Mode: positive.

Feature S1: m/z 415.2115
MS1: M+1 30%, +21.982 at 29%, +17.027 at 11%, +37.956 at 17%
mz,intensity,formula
119.0858,100,C9H11+
215.8629,8,
Result: Composition C24H31O6+; not identified further. Estimated probability 0.95. It comes off at 2.7 min.
Structure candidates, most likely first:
- Schizandrin, COc1cc2c(c(OC)c1OC)-c1c(cc(OC)c(OC)c1OC)CC(C)(O)C(C)C2 as [M+H-H2O]+, p=30%
- Dimethyldibenzylidene sorbitol, Cc1ccc(C2OC3COC(c4ccc(C)c(C)c4)OC3C(C(O)CO)O2)cc1C as [M+H]+, p=7%
- CCc1ccc(C2OC3COC(c4ccc(CC)cc4)OC3C(C(O)CO)O2)cc1 as [M+H]+, p=6%
- none of these, p=57%

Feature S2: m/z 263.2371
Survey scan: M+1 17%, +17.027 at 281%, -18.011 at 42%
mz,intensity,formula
67.0549,17,C5H7+
81.0704,30,C6H9+
93.0704,8,C7H9+
95.0860,35,C7H11+
107.0858,7,C8H11+
109.1015,26,C8H13+
121.1014,10,C9H13+
123.1170,14,C9H15+
133.1013,11,C10H13+
137.1325,8,C10H17+
147.1167,9,C11H15+
161.1324,8,C12H17+
245.2264,28,C18H29+ loss of H2O
263.2368,100,C18H31O+ (precursor)
Result: Composition C18H31O+; not identified further. Likely class: Fatty Acyls. Estimated probability 1.00. It comes off at 2.7 min.

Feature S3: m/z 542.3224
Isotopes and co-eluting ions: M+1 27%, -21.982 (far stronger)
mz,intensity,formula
86.0970,23,C5H12N+
104.1074,94,C5H14NO+
146.9819,36,C2H5NaO4P+
215.7713,13,
337.2731,15,C19H38NaO3+
483.2480,100,C23H41NaO7P+ loss of C3H9N
542.3204,12,C26H50NNaO7P+ (precursor)
Result: C26H50NNaO7P+; most likely C26H50NO7P as [M+Na]+. No structure assigned. Likely class: Glycerophospholipids. Estimated probability 0.99. It comes off at 2.7 min.

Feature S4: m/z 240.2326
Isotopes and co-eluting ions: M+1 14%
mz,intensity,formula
57.0706,1,C4H9+
58.0660,1,C3H8N+
71.0862,1,C5H11+
83.0860,1,C6H11+
85.1018,1,C6H13+
95.0861,1,C7H11+
109.1016,1,C8H13+
183.1747,3,C12H23O+ loss of C3H7N
240.2325,100,C15H30NO+ (precursor)
Result: Composition C15H30NO+; not identified further. Estimated probability 1.00. It comes off at 2.8 min.

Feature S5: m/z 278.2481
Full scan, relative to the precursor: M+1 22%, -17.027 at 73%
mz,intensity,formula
67.0548,29,C5H7+
81.0704,53,C6H9+
95.0860,45,C7H11+
107.0858,22,C8H11+
109.1015,46,C8H13+
121.1014,22,C9H13+
123.1168,41,C9H15+
135.1169,22,C10H15+
137.1325,20,C10H17+
149.1329,21,C11H17+
163.1485,20,C12H19+
243.2107,42,C18H27+ loss of H2O + NH3
261.2212,100,C18H29O+ loss of NH3
278.2480,79,C18H32NO+ (precursor)
Result: Composition C18H32NO+; not identified further. Estimated probability 0.96. It comes off at 2.8 min.

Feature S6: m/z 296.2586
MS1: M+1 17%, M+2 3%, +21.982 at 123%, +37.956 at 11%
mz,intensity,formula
57.0706,61,C4H9+
67.0549,41,C5H7+
71.0862,34,C5H11+
81.0704,53,C6H9+
95.0861,49,C7H11+
109.1015,48,C8H13+
121.1014,56,C9H13+
135.1169,46,C10H15+
141.1275,34,C9H17O+
153.1275,33,C10H17O+
233.2269,38,C17H29+ loss of CH5NO2
261.2217,39,C18H29O+ loss of H2O + NH3
279.2320,100,C18H31O2+ loss of NH3
296.2593,40,C18H34NO2+ (precursor)
Result: Composition C18H34NO2+; not identified further. Estimated probability 1.00. It comes off at 2.8 min.

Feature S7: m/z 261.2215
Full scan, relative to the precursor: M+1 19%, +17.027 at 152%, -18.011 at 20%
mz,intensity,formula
67.0549,6,C5H7+
79.0547,7,C6H7+
81.0705,11,C6H9+
93.0704,13,C7H9+
95.0862,10,C7H11+
107.0859,15,C8H11+
109.1017,6,C8H13+
119.0860,6,C9H11+
121.1016,18,C9H13+
135.1170,17,C10H15+
149.1326,12,C11H17+
163.1487,7,C12H19+ loss of C6H10O
243.2109,15,C18H27+ loss of H2O
261.2215,100,C18H29O+ (precursor)
Result: Composition C18H29O+; not identified further. Estimated probability 1.00. It comes off at 2.8 min.

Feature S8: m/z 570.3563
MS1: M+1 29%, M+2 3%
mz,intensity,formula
86.0970,7,C5H12N+
104.1075,6,C5H14NO+
184.0734,100,C5H15NO4P+
526.1421,7,
Result: Fragments are those of a lysophosphatidylcholine. Mass fits LPC 22:5, C30H52NO7P, as [M+H]+. It comes off at 2.8 min.

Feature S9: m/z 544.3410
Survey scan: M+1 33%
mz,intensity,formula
60.8919,3,
86.0968,6,C5H12N+
104.1073,14,C5H14NO+
184.0733,100,C5H15NO4P+
215.0601,13,
544.3392,4,C28H51NO7P+ (precursor)
Result: Level 3: LPC 20:4 | C28H50NO7P | [M+H]+. The chain is known only by its carbons and double bonds. It comes off at 2.8 min.

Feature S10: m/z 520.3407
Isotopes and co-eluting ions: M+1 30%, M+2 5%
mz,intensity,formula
60.0816,3,
86.0970,10,C5H12N+
104.1074,56,C5H14NO+
124.9997,3,
184.0734,100,C5H15NO4P+
215.0713,3,
502.3313,5,C26H49NO6P+ loss of H2O
520.3391,12,C26H51NO7P+ (precursor)
Result: LPC 18:2, C26H50NO7P, [M+H]+; lysophosphatidylcholine by its class-specific fragments. It comes off at 2.9 min.

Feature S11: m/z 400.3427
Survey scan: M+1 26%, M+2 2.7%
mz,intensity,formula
60.0815,12,C3H10N+
85.0290,100,C4H5O2+
144.1021,3,
215.1963,8,
239.2368,3,
341.2697,14,C20H37O4+ loss of C3H9N
400.3426,63,C23H46NO4+ (precursor)
Result: Composition C23H46NO4+; not identified further. Likely class: Fatty Acyls. Estimated probability 1.00. It comes off at 2.9 min.

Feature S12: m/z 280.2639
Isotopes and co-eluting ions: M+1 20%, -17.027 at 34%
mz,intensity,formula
57.0706,17,C4H9+
67.0549,23,C5H7+
69.0706,31,C5H9+
81.0704,42,C6H9+
83.0861,34,C6H11+
95.0860,49,C7H11+
97.1017,26,C7H13+
109.1016,34,C8H13+
123.1170,23,C9H15+
147.1169,16,C11H15+
161.1323,16,
245.2262,60,C18H29+ loss of H2O + NH3
263.2369,67,C18H31O+ loss of NH3
280.2636,100,C18H34NO+ (precursor)
Result: Composition C18H34NO+; not identified further. Estimated probability 1.00. It comes off at 2.9 min.

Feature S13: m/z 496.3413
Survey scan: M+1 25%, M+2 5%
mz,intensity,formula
86.0971,5,C5H12N+
184.0737,100,C5H15NO4P+
Result: [M+H]+ of LPC 16:0, C24H50NO7P (rule-based lipid annotation). It comes off at 2.9 min.

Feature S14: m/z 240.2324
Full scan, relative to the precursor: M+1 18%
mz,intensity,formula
57.0706,1,C4H9+
58.0658,1,C3H8N+
71.0861,1,C5H11+
83.0859,1,C6H11+
85.1017,1,C6H13+
95.0862,1,C7H11+
109.1016,1,C8H13+
183.1744,3,C12H23O+ loss of C3H7N
213.0670,1,
240.2322,100,C15H30NO+ (precursor)
Result: Composition C15H30NO+; not identified further. Estimated probability 1.00. It comes off at 3.0 min.

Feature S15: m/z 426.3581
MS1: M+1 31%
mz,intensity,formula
60.0815,14,C3H10N+
85.0290,100,C4H5O2+
215.7787,5,
367.2847,5,C22H39O4+ loss of C3H9N
426.3576,65,C25H48NO4+ (precursor)
Result: Composition C25H48NO4+; not identified further. Likely class: Fatty Acyls. Estimated probability 1.00. It comes off at 3.0 min.

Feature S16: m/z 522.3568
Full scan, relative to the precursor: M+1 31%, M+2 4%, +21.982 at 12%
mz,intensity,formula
86.0969,5,C5H12N+
184.0734,100,C5H15NO4P+
Result: Lipid: LPC 18:1 (C26H52NO7P, [M+H]+). The chain is known only by its carbons and double bonds. It comes off at 3.1 min.

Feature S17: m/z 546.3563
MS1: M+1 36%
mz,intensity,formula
60.0814,3,
86.0970,10,C5H12N+
104.1074,55,C5H14NO+
184.0734,100,C5H15NO4P+
214.7992,4,
528.3456,6,C28H51NO6P+ loss of H2O
546.3534,11,C28H53NO7P+ (precursor)
Result: Fragments are those of a lysophosphatidylcholine. Mass fits LPC 20:3, C28H52NO7P, as [M+H]+. It comes off at 3.1 min.

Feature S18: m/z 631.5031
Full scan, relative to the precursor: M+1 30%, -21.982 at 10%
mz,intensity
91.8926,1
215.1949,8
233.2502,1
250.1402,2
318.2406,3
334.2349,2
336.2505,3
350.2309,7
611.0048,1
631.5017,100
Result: No confident match or formula. It comes off at 3.1 min.

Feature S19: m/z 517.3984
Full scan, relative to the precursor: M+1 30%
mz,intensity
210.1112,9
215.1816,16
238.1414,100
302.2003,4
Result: Unknown. It comes off at 3.1 min.

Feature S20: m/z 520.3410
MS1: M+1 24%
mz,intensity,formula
86.0969,8,C5H12N+
89.0601,3,
104.1074,38,C5H14NO+
184.0733,100,C5H15NO4P+
215.1794,9,C16H23+
502.3284,4,
520.3412,7,C26H51NO7P+ (precursor)
Result: Fragments are those of a lysophosphatidylcholine. Mass fits LPC 18:2, C26H50NO7P, as [M+H]+. The chain is known only by its carbons and double bonds. It comes off at 3.1 min.

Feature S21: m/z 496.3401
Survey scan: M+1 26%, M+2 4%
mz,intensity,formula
86.0970,5,C5H12N+
104.1074,8,C5H14NO+
184.0733,100,C5H15NO4P+
Result: Lipid: LPC 16:0 (C24H50NO7P, [M+H]+). The spectrum gives chain length, not branching or attachment site. It comes off at 3.1 min.

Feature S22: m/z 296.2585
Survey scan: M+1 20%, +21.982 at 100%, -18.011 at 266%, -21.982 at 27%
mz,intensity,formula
57.0706,70,C4H9+
67.0546,33,C5H7+
81.0704,55,C6H9+
95.0862,61,C7H11+
109.1011,43,C8H13+
121.1011,60,C9H13+
127.1122,51,C8H15O+
135.1168,46,C10H15+
141.1270,42,C9H17O+
153.1273,45,C10H17O+
216.2581,45,
261.2204,45,
279.2319,100,C18H31O2+ loss of NH3
296.2599,46,C18H34NO2+ (precursor)
Result: Composition C18H34NO2+; not identified further. Estimated probability 1.00. It comes off at 3.1 min.

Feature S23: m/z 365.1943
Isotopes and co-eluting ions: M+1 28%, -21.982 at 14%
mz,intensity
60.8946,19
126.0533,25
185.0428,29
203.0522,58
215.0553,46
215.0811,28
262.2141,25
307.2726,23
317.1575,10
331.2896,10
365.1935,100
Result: Unassigned. It comes off at 3.1 min.

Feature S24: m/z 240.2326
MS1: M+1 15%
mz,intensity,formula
57.0707,1,C4H9+
58.0658,1,C3H8N+
60.9322,1,
71.0860,1,C5H11+
83.0861,1,C6H11+
85.1018,1,C6H13+
95.0860,1,C7H11+
109.1017,1,C8H13+
123.1178,1,C9H15+
183.1747,3,C12H23O+ loss of C3H7N
205.1961,1,C15H25+ loss of H2O + NH3
212.0898,1,
214.9328,2,
240.2325,100,C15H30NO+ (precursor)
Result: Composition C15H30NO+; not identified further. Estimated probability 1.00. It comes off at 3.2 min.
Structure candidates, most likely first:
- Lauric isopropanolamide, CCCCCCCCCCCC(=O)NCC(C)O as [M+H-H2O]+, p=15%
- N-cyclopropyldodecanamide, CCCCCCCCCCCC(=O)NC1CC1 as [M+H]+, p=4%
- N-(3-hydroxypropyl)dodecanamide, CCCCCCCCCCCC(=O)NCCCO as [M+H-H2O]+, p=4%
- none of these, p=77%

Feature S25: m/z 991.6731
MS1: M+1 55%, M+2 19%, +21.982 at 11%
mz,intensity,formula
86.0970,8,C5H12N+
104.1074,78,C5H14NO+
184.0734,100,C5H15NO4P+
478.3297,17,C24H49NO6P+
496.3397,83,
Result: Composition C48H101N2O14P2+; not identified further. Likely class: Glycerophospholipids. Estimated probability 0.98. It comes off at 3.2 min.

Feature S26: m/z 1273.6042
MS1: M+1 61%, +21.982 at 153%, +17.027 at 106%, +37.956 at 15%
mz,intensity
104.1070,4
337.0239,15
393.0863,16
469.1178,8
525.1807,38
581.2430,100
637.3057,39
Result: Not annotated. It comes off at 3.2 min.

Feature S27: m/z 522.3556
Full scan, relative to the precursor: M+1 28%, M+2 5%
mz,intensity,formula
86.0971,6,C5H12N+
104.1076,4,
184.0734,100,C5H15NO4P+
Result: Level 3: LPC 18:1 | C26H52NO7P | [M+H]+. The chain is known only by its carbons and double bonds. It comes off at 3.3 min.

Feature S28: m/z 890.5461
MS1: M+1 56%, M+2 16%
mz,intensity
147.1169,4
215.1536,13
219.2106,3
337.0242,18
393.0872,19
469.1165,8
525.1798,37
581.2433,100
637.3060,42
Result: Not annotated. It comes off at 3.3 min.

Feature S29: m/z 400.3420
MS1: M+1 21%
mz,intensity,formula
60.0815,12,C3H10N+
85.0290,100,C4H5O2+
214.7751,5,
239.2369,4,
341.2682,11,
400.3424,62,C23H46NO4+ (precursor)
Result: Composition C23H46NO4+; not identified further. Estimated probability 1.00. It comes off at 3.3 min.

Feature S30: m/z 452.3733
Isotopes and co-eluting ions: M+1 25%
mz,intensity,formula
55.0549,4,C4H7+
57.0705,4,
60.0815,17,C3H10N+
69.0704,9,C5H9+
83.0861,9,C6H11+
85.0290,100,C4H5O2+
89.0602,3,
97.1016,6,C7H13+
144.1021,6,C7H14NO2+
452.3736,83,C27H50NO4+ (precursor)
Result: Composition C27H50NO4+; not identified further. Likely class: Fatty Acyls. Estimated probability 1.00. It comes off at 3.3 min.

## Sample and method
Species: Mus musculus
MS platform: Thermo Q Exactive HF-X Orbitrap
Genotype: p53 K316P mutant
Strain: C57BL/6J
Extract: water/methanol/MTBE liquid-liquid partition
Material: liver
Method: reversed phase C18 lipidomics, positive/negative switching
Sample: experimental factor(s): p53 K316P m/m
Project: p53 K316P mutation results in increased liver triglyceride levels and increased rates of de novo lipogenesis.
